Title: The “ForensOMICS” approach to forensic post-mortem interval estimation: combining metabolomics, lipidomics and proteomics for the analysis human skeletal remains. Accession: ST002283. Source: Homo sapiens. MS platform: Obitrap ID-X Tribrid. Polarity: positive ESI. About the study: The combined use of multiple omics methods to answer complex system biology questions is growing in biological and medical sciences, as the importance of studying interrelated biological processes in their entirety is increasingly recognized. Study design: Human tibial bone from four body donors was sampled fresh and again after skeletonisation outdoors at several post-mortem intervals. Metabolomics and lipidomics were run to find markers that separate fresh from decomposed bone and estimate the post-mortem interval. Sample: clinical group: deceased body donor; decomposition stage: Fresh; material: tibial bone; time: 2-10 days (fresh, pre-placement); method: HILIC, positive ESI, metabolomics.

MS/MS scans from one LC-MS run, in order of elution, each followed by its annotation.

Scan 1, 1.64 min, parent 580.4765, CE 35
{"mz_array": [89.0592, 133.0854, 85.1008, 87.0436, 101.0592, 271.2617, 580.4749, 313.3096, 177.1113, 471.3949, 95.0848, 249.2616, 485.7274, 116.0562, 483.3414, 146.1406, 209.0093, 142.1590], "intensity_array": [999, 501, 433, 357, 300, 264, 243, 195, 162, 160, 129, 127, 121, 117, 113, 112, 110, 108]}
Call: Ion formula C31H66NO8+; adduct and structure open.
Peaks:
  580.4749: precursor
  313.3096: C20H41O2+
  271.2617: C17H35O2+
  101.0592: C5H9O2+
  95.0848: C7H11+
  87.0436: C4H7O2+
  85.1008: C6H13+

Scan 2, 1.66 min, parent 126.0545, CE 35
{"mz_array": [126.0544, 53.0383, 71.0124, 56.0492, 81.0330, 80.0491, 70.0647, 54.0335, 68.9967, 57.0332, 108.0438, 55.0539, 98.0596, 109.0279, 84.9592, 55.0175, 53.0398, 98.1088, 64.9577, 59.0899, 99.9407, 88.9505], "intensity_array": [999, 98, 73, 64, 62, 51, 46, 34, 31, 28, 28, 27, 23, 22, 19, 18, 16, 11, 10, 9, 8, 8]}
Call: C6H8NO2+; most likely C6H7NO2 as [M+H]+. No structure assigned.
Peaks:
  126.0544: precursor
  109.0279: C6H5O2+ (NH3 lost)
  108.0438: C6H6NO+ (H2O lost)
  98.0596: C5H8NO+ (CO lost)
  81.0330: C5H5O+ (CH3NO lost)
  80.0491: C5H6N+ (CH2O2 lost)
  71.0124: C3H3O2+ (C3H5N lost)
  70.0647: C4H8N+ (C2O2 lost)
  68.9967: C3HO2+ (C3H7N lost)
  57.0332: C3H5O+ (C3H3NO lost)
  56.0492: C3H6N+ (C3H2O2 lost)
  55.0539: C4H7+ (C2HNO2 lost)
  55.0175: C3H3O+ (C3H5NO lost)
  54.0335: C3H4N+ (C3H4O2 lost)
  53.0383: C4H5+ (C2H3NO2 lost)
Chance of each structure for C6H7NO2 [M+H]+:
  2-methyl-4H-1,4-oxazepin-5-one, CC1=CNC(=O)C=CO1 0.06
  Cc1occc(=O)c1N (in silico) 0.04
  Cc1c(N)occc1=O (in silico) 0.03
  none of these 0.87

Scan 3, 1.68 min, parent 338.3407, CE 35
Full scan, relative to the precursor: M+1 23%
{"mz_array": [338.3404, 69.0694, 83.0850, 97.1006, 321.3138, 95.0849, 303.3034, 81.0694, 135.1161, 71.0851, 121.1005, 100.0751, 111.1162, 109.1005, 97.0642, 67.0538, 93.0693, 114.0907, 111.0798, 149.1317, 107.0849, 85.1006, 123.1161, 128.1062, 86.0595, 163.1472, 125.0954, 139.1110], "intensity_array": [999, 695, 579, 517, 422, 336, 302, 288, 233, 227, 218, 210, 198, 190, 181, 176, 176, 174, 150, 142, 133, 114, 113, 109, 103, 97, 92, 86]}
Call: Ion formula C22H44NO+; adduct and structure open. Possibly formed in the source.
Peaks:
  338.3404: precursor
  321.3138: C22H41O+ (NH3 lost)
  303.3034: C22H39+ (H2O + NH3 lost)
  163.1472: C12H19+ (C10H25NO lost)
  149.1317: C11H17+ (C11H27NO lost)
  139.1110: C9H15O+ (C13H29N lost)
  135.1161: C10H15+
  128.1062: C7H14NO+
  125.0954: C8H13O+
  123.1161: C9H15+
  121.1005: C9H13+
  114.0907: C6H12NO+
  111.1162: C8H15+
  111.0798: C7H11O+
  109.1005: C8H13+
  107.0849: C8H11+
  100.0751: C5H10NO+
  97.1006: C7H13+
  97.0642: C6H9O+
  95.0849: C7H11+
  93.0693: C7H9+
  86.0595: C4H8NO+
  85.1006: C6H13+
  83.0850: C6H11+
  81.0694: C6H9+
  71.0851: C5H11+
  69.0694: C5H9+
  67.0538: C5H7+

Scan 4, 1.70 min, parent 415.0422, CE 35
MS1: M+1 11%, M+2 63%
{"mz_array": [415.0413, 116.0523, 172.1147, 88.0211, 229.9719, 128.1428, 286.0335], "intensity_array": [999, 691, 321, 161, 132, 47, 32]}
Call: Unassigned.

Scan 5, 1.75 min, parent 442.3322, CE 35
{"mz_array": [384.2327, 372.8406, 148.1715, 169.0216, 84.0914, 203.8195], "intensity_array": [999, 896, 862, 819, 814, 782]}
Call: Not annotated.

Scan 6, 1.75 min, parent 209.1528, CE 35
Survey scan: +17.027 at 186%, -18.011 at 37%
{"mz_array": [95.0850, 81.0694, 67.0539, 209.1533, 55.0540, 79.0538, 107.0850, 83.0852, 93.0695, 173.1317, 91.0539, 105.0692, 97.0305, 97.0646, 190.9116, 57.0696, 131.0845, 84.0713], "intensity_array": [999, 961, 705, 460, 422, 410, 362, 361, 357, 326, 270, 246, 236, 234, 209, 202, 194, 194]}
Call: Ion formula C13H21O2+; adduct and structure open.
Peaks:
  209.1533: precursor
  173.1317: C13H17+ (2 H2O lost)
  131.0845: C10H11+ (C3H10O2 lost)
  107.0850: C8H11+ (C5H10O2 lost)
  105.0692: C8H9+ (C5H12O2 lost)
  97.0646: C6H9O+ (C7H12O lost)
  95.0850: C7H11+ (C6H10O2 lost)
  93.0695: C7H9+ (C6H12O2 lost)
  91.0539: C7H7+ (C6H14O2 lost)
  83.0852: C6H11+ (C7H10O2 lost)
  81.0694: C6H9+ (C7H12O2 lost)
  79.0538: C6H7+ (C7H14O2 lost)
  67.0539: C5H7+ (C8H14O2 lost)
  57.0696: C4H9+ (C9H12O2 lost)
  55.0540: C4H7+ (C9H14O2 lost)

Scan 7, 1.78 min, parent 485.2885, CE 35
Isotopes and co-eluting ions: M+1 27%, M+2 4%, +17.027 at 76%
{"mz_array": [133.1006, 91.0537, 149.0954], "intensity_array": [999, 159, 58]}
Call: Level 3: C29H40O6 | [M+H]+ | CCCc1ccc(C2OC(C(O)CO)C3OC(c4ccc(CCC)cc4)OC(CCC)C3O2)cc1 or isomer.
Peaks:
  149.0954: C10H13O+
  133.1006: C10H13+
  91.0537: C7H7+

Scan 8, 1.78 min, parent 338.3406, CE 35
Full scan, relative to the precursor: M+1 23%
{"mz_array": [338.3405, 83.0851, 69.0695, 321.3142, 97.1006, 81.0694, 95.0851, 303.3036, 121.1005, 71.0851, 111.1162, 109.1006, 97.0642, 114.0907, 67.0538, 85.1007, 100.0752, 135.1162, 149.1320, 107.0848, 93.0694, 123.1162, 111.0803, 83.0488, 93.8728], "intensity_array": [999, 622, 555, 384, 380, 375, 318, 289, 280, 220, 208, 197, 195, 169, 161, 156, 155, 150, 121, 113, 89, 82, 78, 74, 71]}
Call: [M+H]+ of C22H43NO. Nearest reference: FA 22:1 amide; the fit is partial.
Peaks:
  338.3405: precursor
  321.3142: C22H41O+ (NH3 lost)
  303.3036: C22H39+ (H2O + NH3 lost)
  149.1320: C11H17+ (C11H27NO lost)
  135.1162: C10H15+
  123.1162: C9H15+
  121.1005: C9H13+
  114.0907: C6H12NO+
  111.1162: C8H15+
  111.0803: C7H11O+
  109.1006: C8H13+
  107.0848: C8H11+
  100.0752: C5H10NO+
  97.1006: C7H13+
  97.0642: C6H9O+
  95.0851: C7H11+
  93.0694: C7H9+
  85.1007: C6H13+
  83.0851: C6H11+
  81.0694: C6H9+
  71.0851: C5H11+
  69.0695: C5H9+
  67.0538: C5H7+

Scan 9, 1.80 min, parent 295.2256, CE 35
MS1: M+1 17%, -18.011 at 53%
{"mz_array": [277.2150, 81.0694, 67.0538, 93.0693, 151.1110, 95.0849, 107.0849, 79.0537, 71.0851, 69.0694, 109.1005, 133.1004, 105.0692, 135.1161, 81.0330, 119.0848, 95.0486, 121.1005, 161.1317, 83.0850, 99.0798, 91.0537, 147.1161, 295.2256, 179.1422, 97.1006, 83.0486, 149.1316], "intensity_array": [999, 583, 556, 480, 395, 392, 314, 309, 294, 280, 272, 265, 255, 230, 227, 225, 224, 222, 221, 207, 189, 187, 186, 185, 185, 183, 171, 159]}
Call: Ion formula C18H31O3+; adduct and structure open.
Peaks:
  295.2256: precursor
  277.2150: C18H29O2+ (H2O lost)
  179.1422: C12H19O+ (C6H12O2 lost)
  161.1317: C12H17+ (C6H14O3 lost)
  151.1110: C10H15O+ (C8H16O2 lost)
  149.1316: C11H17+ (C7H14O3 lost)
  147.1161: C11H15+ (C7H16O3 lost)
  135.1161: C10H15+ (C8H16O3 lost)
  133.1004: C10H13+ (C8H18O3 lost)
  121.1005: C9H13+ (C9H18O3 lost)
  119.0848: C9H11+ (C9H20O3 lost)
  109.1005: C8H13+ (C10H18O3 lost)
  107.0849: C8H11+ (C10H20O3 lost)
  105.0692: C8H9+ (C10H22O3 lost)
  99.0798: C6H11O+ (C12H20O2 lost)
  97.1006: C7H13+ (C11H18O3 lost)
  95.0849: C7H11+
  95.0486: C6H7O+
  93.0693: C7H9+
  91.0537: C7H7+
  83.0850: C6H11+
  83.0486: C5H7O+
  81.0694: C6H9+
  81.0330: C5H5O+
  79.0537: C6H7+
  71.0851: C5H11+
  69.0694: C5H9+
  67.0538: C5H7+

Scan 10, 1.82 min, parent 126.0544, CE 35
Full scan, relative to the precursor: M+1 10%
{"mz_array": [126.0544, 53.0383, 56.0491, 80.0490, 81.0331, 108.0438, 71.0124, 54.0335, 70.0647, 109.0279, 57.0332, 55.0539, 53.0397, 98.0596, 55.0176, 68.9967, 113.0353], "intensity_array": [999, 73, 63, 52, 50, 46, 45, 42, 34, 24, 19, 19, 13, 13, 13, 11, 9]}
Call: C6H8NO2+; most likely C6H7NO2 as [M+H]+. No structure assigned.
Peaks:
  126.0544: precursor
  109.0279: C6H5O2+ (NH3 lost)
  108.0438: C6H6NO+ (H2O lost)
  98.0596: C5H8NO+ (CO lost)
  81.0331: C5H5O+ (CH3NO lost)
  80.0490: C5H6N+ (CH2O2 lost)
  71.0124: C3H3O2+ (C3H5N lost)
  70.0647: C4H8N+ (C2O2 lost)
  68.9967: C3HO2+ (C3H7N lost)
  57.0332: C3H5O+ (C3H3NO lost)
  56.0491: C3H6N+ (C3H2O2 lost)
  55.0539: C4H7+ (C2HNO2 lost)
  55.0176: C3H3O+ (C3H5NO lost)
  54.0335: C3H4N+ (C3H4O2 lost)
  53.0383: C4H5+ (C2H3NO2 lost)
Chance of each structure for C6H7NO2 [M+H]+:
  2-methyl-4H-1,4-oxazepin-5-one, CC1=CNC(=O)C=CO1 0.06
  Cc1occc(=O)c1N (in silico) 0.04
  Cc1c(N)occc1=O (in silico) 0.03
  none of these 0.87

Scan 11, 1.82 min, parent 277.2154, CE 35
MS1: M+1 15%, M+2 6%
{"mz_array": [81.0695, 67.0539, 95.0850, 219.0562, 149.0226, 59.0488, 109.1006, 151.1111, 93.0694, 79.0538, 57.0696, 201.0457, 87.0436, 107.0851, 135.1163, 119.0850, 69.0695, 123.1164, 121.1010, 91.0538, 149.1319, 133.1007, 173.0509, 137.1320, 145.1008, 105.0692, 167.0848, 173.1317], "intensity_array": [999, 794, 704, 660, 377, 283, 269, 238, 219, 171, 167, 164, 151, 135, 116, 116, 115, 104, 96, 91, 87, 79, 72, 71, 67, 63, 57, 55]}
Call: Ion formula C18H29O2+; adduct and structure open. Class: Fatty Acyls. Co-elutes with 9, which gives this ion as a fragment: possibly formed in the source.
Peaks:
  173.1317: C13H17+ (C5H12O2 lost)
  151.1111: C10H15O+ (C8H14O lost)
  149.1319: C11H17+ (C7H12O2 lost)
  145.1008: C11H13+ (C7H16O2 lost)
  137.1320: C10H17+ (C8H12O2 lost)
  135.1163: C10H15+ (C8H14O2 lost)
  133.1007: C10H13+ (C8H16O2 lost)
  123.1164: C9H15+ (C9H14O2 lost)
  121.1010: C9H13+ (C9H16O2 lost)
  119.0850: C9H11+ (C9H18O2 lost)
  109.1006: C8H13+ (C10H16O2 lost)
  107.0851: C8H11+ (C10H18O2 lost)
  105.0692: C8H9+ (C10H20O2 lost)
  95.0850: C7H11+ (C11H18O2 lost)
  93.0694: C7H9+ (C11H20O2 lost)
  91.0538: C7H7+ (C11H22O2 lost)
  87.0436: C4H7O2+ (C14H22 lost)
  81.0695: C6H9+ (C12H20O2 lost)
  79.0538: C6H7+ (C12H22O2 lost)
  69.0695: C5H9+
  67.0539: C5H7+
  59.0488: C3H7O+
  57.0696: C4H9+

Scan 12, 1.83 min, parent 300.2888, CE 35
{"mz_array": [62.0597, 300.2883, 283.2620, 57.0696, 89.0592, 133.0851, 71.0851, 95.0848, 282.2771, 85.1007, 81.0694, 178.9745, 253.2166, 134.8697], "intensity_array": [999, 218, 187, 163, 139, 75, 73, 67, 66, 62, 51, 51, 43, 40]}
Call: [M+H]+ of Palmitoylethanolamide (C18H37NO2); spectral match. CCCCCCCCCCCCCCCC(=O)NCCO Chain isomers are possible.
Peaks:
  300.2883: precursor
  283.2620: C18H35O2+ (NH3 lost)
  282.2771: C18H36NO+ (H2O lost)
  95.0848: C7H11+
  85.1007: C6H13+
  81.0694: C6H9+
  71.0851: C5H11+
  62.0597: C2H8NO+
  57.0696: C4H9+

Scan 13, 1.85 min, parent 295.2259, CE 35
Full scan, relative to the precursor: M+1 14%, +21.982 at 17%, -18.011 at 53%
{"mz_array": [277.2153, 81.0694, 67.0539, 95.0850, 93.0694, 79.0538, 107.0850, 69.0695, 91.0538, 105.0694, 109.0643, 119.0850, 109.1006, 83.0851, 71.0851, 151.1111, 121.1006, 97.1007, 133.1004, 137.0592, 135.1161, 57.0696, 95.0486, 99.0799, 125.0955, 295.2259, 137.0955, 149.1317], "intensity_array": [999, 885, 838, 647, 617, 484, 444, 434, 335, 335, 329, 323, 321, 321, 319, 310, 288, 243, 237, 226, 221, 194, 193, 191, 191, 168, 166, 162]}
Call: Ion formula C18H31O3+; adduct and structure open.
Peaks:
  295.2259: precursor
  277.2153: C18H29O2+ (H2O lost)
  151.1111: C10H15O+ (C8H16O2 lost)
  149.1317: C11H17+ (C7H14O3 lost)
  137.0955: C9H13O+ (C9H18O2 lost)
  137.0592: C8H9O2+ (C10H22O lost)
  135.1161: C10H15+ (C8H16O3 lost)
  133.1004: C10H13+ (C8H18O3 lost)
  125.0955: C8H13O+ (C10H18O2 lost)
  121.1006: C9H13+ (C9H18O3 lost)
  119.0850: C9H11+ (C9H20O3 lost)
  109.1006: C8H13+ (C10H18O3 lost)
  109.0643: C7H9O+ (C11H22O2 lost)
  107.0850: C8H11+ (C10H20O3 lost)
  105.0694: C8H9+ (C10H22O3 lost)
  99.0799: C6H11O+ (C12H20O2 lost)
  97.1007: C7H13+ (C11H18O3 lost)
  95.0850: C7H11+
  95.0486: C6H7O+
  93.0694: C7H9+
  91.0538: C7H7+
  83.0851: C6H11+
  81.0694: C6H9+
  79.0538: C6H7+
  71.0851: C5H11+
  69.0695: C5H9+
  67.0539: C5H7+
  57.0696: C4H9+

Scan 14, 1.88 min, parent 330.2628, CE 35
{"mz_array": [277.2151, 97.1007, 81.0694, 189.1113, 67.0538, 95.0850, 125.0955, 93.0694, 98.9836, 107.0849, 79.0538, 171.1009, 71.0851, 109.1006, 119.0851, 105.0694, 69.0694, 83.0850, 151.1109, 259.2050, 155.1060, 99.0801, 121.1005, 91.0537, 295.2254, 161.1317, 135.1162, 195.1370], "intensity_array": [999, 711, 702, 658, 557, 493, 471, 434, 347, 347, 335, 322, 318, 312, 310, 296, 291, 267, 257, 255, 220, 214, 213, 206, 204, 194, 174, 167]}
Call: C18H36NO4+; most likely C18H32O4 as [M+NH4]+. No structure assigned.
Peaks:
  295.2254: C18H31O3+ (H2O + NH3 lost)
  277.2151: C18H29O2+ (2 H2O + NH3 lost)
  259.2050: C18H27O+ (H9NO3 lost)
  189.1113: C9H17O4+ (C9H19N lost)
  171.1009: C9H15O3+ (C9H21NO lost)
  161.1317: C12H17+ (C6H19NO4 lost)
  155.1060: C9H15O2+ (C9H21NO2 lost)
  151.1109: C10H15O+ (C8H21NO3 lost)
  135.1162: C10H15+ (C8H21NO4 lost)
  125.0955: C8H13O+
  121.1005: C9H13+
  119.0851: C9H11+
  109.1006: C8H13+
  107.0849: C8H11+
  105.0694: C8H9+
  99.0801: C6H11O+
  97.1007: C7H13+
  95.0850: C7H11+
  93.0694: C7H9+
  91.0537: C7H7+
  83.0850: C6H11+
  81.0694: C6H9+
  79.0538: C6H7+
  71.0851: C5H11+
  69.0694: C5H9+
  67.0538: C5H7+

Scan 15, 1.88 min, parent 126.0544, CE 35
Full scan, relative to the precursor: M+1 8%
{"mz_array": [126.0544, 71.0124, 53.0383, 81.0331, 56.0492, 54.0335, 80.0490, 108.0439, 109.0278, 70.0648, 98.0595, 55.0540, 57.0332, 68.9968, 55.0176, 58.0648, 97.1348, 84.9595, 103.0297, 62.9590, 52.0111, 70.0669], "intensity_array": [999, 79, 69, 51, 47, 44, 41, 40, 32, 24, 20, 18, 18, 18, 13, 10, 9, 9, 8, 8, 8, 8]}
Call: C6H8NO2+; most likely C6H7NO2 as [M+H]+. No structure assigned.
Peaks:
  126.0544: precursor
  109.0278: C6H5O2+ (NH3 lost)
  108.0439: C6H6NO+ (H2O lost)
  98.0595: C5H8NO+ (CO lost)
  81.0331: C5H5O+ (CH3NO lost)
  80.0490: C5H6N+ (CH2O2 lost)
  71.0124: C3H3O2+ (C3H5N lost)
  70.0648: C4H8N+ (C2O2 lost)
  68.9968: C3HO2+ (C3H7N lost)
  57.0332: C3H5O+ (C3H3NO lost)
  56.0492: C3H6N+ (C3H2O2 lost)
  55.0540: C4H7+ (C2HNO2 lost)
  55.0176: C3H3O+ (C3H5NO lost)
  54.0335: C3H4N+ (C3H4O2 lost)
  53.0383: C4H5+ (C2H3NO2 lost)
Chance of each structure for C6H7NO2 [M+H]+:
  2-methyl-4H-1,4-oxazepin-5-one, CC1=CNC(=O)C=CO1 0.06
  Cc1occc(=O)c1N (in silico) 0.04
  Cc1c(N)occc1=O (in silico) 0.03
  none of these 0.87

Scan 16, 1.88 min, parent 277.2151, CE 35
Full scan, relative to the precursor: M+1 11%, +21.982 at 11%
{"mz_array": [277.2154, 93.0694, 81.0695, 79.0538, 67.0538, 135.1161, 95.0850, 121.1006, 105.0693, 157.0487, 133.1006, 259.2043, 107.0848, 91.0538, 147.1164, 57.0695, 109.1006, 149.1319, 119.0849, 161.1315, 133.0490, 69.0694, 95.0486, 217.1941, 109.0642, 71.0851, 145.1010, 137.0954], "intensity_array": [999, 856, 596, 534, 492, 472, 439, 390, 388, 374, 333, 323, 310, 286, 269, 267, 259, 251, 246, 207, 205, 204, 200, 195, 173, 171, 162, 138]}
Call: Ion formula C18H29O2+; adduct and structure open.
Peaks:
  277.2154: precursor
  259.2043: C18H27O+ (H2O lost)
  217.1941: C16H25+ (C2H4O2 lost)
  161.1315: C12H17+ (C6H12O2 lost)
  149.1319: C11H17+ (C7H12O2 lost)
  147.1164: C11H15+ (C7H14O2 lost)
  145.1010: C11H13+ (C7H16O2 lost)
  137.0954: C9H13O+ (C9H16O lost)
  135.1161: C10H15+ (C8H14O2 lost)
  133.1006: C10H13+ (C8H16O2 lost)
  121.1006: C9H13+ (C9H16O2 lost)
  119.0849: C9H11+ (C9H18O2 lost)
  109.1006: C8H13+ (C10H16O2 lost)
  109.0642: C7H9O+ (C11H20O lost)
  107.0848: C8H11+ (C10H18O2 lost)
  105.0693: C8H9+ (C10H20O2 lost)
  95.0850: C7H11+ (C11H18O2 lost)
  95.0486: C6H7O+ (C12H22O lost)
  93.0694: C7H9+ (C11H20O2 lost)
  91.0538: C7H7+ (C11H22O2 lost)
  81.0695: C6H9+ (C12H20O2 lost)
  79.0538: C6H7+ (C12H22O2 lost)
  71.0851: C5H11+
  69.0694: C5H9+
  67.0538: C5H7+
  57.0695: C4H9+

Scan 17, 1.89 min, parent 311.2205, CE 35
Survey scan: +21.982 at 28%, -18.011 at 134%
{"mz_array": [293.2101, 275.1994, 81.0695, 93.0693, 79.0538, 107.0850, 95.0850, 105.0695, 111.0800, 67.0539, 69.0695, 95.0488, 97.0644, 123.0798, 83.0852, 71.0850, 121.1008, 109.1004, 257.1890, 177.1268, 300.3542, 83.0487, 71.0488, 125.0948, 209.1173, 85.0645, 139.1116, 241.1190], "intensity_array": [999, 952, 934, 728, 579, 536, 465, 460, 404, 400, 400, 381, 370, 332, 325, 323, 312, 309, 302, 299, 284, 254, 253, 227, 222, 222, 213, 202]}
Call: Ion formula C18H31O4+; adduct and structure open.
Peaks:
  293.2101: C18H29O3+ (H2O lost)
  275.1994: C18H27O2+ (2 H2O lost)
  257.1890: C18H25O+ (3 H2O lost)
  177.1268: C12H17O+ (C6H14O3 lost)
  139.1116: C9H15O+ (C9H16O3 lost)
  125.0948: C8H13O+ (C10H18O3 lost)
  123.0798: C8H11O+ (C10H20O3 lost)
  121.1008: C9H13+ (C9H18O4 lost)
  111.0800: C7H11O+
  109.1004: C8H13+
  107.0850: C8H11+
  105.0695: C8H9+
  97.0644: C6H9O+
  95.0850: C7H11+
  95.0488: C6H7O+
  93.0693: C7H9+
  85.0645: C5H9O+
  83.0852: C6H11+
  83.0487: C5H7O+
  81.0695: C6H9+
  79.0538: C6H7+
  71.0850: C5H11+
  71.0488: C4H7O+
  69.0695: C5H9+
  67.0539: C5H7+

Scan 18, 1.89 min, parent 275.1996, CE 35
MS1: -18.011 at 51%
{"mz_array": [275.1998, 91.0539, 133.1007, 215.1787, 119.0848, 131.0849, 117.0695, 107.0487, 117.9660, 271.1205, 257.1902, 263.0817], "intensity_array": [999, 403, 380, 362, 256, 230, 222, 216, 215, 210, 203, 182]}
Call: Ion formula C18H27O2+; adduct and structure open.
Peaks:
  275.1998: precursor
  215.1787: C16H23+ (C2H4O2 lost)
  133.1007: C10H13+ (C8H14O2 lost)
  131.0849: C10H11+ (C8H16O2 lost)
  119.0848: C9H11+ (C9H16O2 lost)
  117.0695: C9H9+ (C9H18O2 lost)
  107.0487: C7H7O+ (C11H20O lost)
  91.0539: C7H7+ (C11H20O2 lost)

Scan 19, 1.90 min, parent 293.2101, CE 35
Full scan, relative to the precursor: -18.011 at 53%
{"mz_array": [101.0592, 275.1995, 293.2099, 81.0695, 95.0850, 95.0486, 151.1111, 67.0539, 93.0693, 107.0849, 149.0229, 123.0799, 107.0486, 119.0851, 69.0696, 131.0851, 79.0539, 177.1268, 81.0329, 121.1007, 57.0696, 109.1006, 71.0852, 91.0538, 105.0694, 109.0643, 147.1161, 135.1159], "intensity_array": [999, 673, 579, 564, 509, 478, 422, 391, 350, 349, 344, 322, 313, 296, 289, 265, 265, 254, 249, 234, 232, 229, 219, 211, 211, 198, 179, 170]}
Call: Ion formula C18H29O3+; adduct and structure open. Class: Fatty Acyls. Co-elutes with 17, which gives this ion as a fragment: possibly formed in the source.
Peaks:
  293.2099: precursor
  275.1995: C18H27O2+ (H2O lost)
  177.1268: C12H17O+ (C6H12O2 lost)
  151.1111: C10H15O+ (C8H14O2 lost)
  147.1161: C11H15+ (C7H14O3 lost)
  135.1159: C10H15+ (C8H14O3 lost)
  131.0851: C10H11+ (C8H18O3 lost)
  123.0799: C8H11O+ (C10H18O2 lost)
  121.1007: C9H13+ (C9H16O3 lost)
  119.0851: C9H11+ (C9H18O3 lost)
  109.1006: C8H13+ (C10H16O3 lost)
  109.0643: C7H9O+ (C11H20O2 lost)
  107.0849: C8H11+ (C10H18O3 lost)
  107.0486: C7H7O+ (C11H22O2 lost)
  105.0694: C8H9+ (C10H20O3 lost)
  101.0592: C5H9O2+ (C13H20O lost)
  95.0850: C7H11+ (C11H18O3 lost)
  95.0486: C6H7O+ (C12H22O2 lost)
  93.0693: C7H9+
  91.0538: C7H7+
  81.0695: C6H9+
  81.0329: C5H5O+
  79.0539: C6H7+
  71.0852: C5H11+
  69.0696: C5H9+
  67.0539: C5H7+
  57.0696: C4H9+

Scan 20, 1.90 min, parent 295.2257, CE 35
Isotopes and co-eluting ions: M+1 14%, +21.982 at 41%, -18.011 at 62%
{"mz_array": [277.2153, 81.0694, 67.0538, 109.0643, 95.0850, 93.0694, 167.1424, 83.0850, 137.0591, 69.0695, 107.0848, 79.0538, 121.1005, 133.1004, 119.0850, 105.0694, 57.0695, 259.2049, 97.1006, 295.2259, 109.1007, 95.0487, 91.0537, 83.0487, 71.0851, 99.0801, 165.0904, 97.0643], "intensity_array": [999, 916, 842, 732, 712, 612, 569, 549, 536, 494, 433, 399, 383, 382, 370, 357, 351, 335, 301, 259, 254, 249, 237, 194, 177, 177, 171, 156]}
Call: Ion formula C18H31O3+; adduct and structure open.
Peaks:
  295.2259: precursor
  277.2153: C18H29O2+ (H2O lost)
  259.2049: C18H27O+ (2 H2O lost)
  167.1424: C11H19O+ (C7H12O2 lost)
  165.0904: C10H13O2+ (C8H18O lost)
  137.0591: C8H9O2+ (C10H22O lost)
  133.1004: C10H13+ (C8H18O3 lost)
  121.1005: C9H13+ (C9H18O3 lost)
  119.0850: C9H11+ (C9H20O3 lost)
  109.1007: C8H13+ (C10H18O3 lost)
  109.0643: C7H9O+ (C11H22O2 lost)
  107.0848: C8H11+ (C10H20O3 lost)
  105.0694: C8H9+ (C10H22O3 lost)
  99.0801: C6H11O+ (C12H20O2 lost)
  97.1006: C7H13+ (C11H18O3 lost)
  97.0643: C6H9O+ (C12H22O2 lost)
  95.0850: C7H11+
  95.0487: C6H7O+
  93.0694: C7H9+
  91.0537: C7H7+
  83.0850: C6H11+
  83.0487: C5H7O+
  81.0694: C6H9+
  79.0538: C6H7+
  71.0851: C5H11+
  69.0695: C5H9+
  67.0538: C5H7+
  57.0695: C4H9+

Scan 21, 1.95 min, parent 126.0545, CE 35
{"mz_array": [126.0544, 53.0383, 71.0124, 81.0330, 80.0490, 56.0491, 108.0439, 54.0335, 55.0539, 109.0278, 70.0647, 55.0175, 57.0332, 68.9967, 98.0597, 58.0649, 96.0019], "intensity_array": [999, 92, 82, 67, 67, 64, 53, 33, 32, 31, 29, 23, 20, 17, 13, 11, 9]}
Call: C6H8NO2+; most likely C6H7NO2 as [M+H]+. No structure assigned.
Peaks:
  126.0544: precursor
  109.0278: C6H5O2+ (NH3 lost)
  108.0439: C6H6NO+ (H2O lost)
  98.0597: C5H8NO+ (CO lost)
  81.0330: C5H5O+ (CH3NO lost)
  80.0490: C5H6N+ (CH2O2 lost)
  71.0124: C3H3O2+ (C3H5N lost)
  70.0647: C4H8N+ (C2O2 lost)
  68.9967: C3HO2+ (C3H7N lost)
  57.0332: C3H5O+ (C3H3NO lost)
  56.0491: C3H6N+ (C3H2O2 lost)
  55.0539: C4H7+ (C2HNO2 lost)
  55.0175: C3H3O+ (C3H5NO lost)
  54.0335: C3H4N+ (C3H4O2 lost)
  53.0383: C4H5+ (C2H3NO2 lost)
Chance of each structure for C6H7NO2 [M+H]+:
  2-methyl-4H-1,4-oxazepin-5-one, CC1=CNC(=O)C=CO1 0.06
  Cc1occc(=O)c1N (in silico) 0.04
  Cc1c(N)occc1=O (in silico) 0.03
  none of these 0.87

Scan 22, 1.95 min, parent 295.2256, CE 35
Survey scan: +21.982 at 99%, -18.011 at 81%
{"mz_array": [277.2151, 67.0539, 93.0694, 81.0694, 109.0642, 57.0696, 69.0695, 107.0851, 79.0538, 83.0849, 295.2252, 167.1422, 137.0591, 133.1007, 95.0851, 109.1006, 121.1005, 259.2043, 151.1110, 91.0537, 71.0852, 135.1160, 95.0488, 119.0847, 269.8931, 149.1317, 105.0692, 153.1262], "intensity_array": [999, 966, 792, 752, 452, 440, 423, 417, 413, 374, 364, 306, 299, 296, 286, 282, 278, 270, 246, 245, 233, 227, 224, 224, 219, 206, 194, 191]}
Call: Ion formula C18H31O3+; adduct and structure open.
Peaks:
  295.2252: precursor
  277.2151: C18H29O2+ (H2O lost)
  259.2043: C18H27O+ (2 H2O lost)
  167.1422: C11H19O+ (C7H12O2 lost)
  153.1262: C10H17O+ (C8H14O2 lost)
  151.1110: C10H15O+ (C8H16O2 lost)
  149.1317: C11H17+ (C7H14O3 lost)
  137.0591: C8H9O2+ (C10H22O lost)
  135.1160: C10H15+ (C8H16O3 lost)
  133.1007: C10H13+ (C8H18O3 lost)
  121.1005: C9H13+ (C9H18O3 lost)
  119.0847: C9H11+ (C9H20O3 lost)
  109.1006: C8H13+ (C10H18O3 lost)
  109.0642: C7H9O+ (C11H22O2 lost)
  107.0851: C8H11+ (C10H20O3 lost)
  105.0692: C8H9+ (C10H22O3 lost)
  95.0851: C7H11+
  95.0488: C6H7O+
  93.0694: C7H9+
  91.0537: C7H7+
  83.0849: C6H11+
  81.0694: C6H9+
  79.0538: C6H7+
  71.0852: C5H11+
  69.0695: C5H9+
  67.0539: C5H7+
  57.0696: C4H9+
